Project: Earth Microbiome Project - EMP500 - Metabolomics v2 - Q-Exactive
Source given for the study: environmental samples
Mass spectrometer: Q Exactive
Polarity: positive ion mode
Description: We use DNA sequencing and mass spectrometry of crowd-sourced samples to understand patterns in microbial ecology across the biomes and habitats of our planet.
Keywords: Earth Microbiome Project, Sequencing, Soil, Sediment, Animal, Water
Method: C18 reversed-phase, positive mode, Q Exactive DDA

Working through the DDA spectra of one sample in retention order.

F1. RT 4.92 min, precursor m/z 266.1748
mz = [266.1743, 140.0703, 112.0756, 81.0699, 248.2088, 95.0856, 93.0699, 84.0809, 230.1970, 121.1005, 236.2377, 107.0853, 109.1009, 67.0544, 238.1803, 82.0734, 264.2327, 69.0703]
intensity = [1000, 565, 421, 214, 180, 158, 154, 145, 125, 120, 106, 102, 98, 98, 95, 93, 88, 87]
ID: Composition C15H24NO3+; not identified further. (p = 0.95)

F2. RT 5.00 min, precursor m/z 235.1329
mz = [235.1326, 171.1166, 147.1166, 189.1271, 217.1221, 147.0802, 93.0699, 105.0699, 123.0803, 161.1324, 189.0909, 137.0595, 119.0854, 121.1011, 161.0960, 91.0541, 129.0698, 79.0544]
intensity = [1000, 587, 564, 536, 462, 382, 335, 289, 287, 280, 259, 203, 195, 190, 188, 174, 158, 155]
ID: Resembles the [M+H]+ spectrum of Terrecyclic Acid (C=C1C(=O)CC2C3CCC(C(=O)O)C12CC3(C)C, m/z 249.1485); the precursor differs by -CH2. 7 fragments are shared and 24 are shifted. So [M+H]+ of C14H18O3. Suggests one CH2 fewer (demethylated form or lower homolog). Treat the relationship as a lead only.

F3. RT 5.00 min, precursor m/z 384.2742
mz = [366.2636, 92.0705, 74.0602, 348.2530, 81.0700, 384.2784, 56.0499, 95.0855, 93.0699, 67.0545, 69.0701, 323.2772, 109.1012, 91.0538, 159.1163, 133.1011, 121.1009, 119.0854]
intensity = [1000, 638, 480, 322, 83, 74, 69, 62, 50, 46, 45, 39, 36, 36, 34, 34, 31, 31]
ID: Composition C21H38NO5+; not identified further. (p = 0.98)
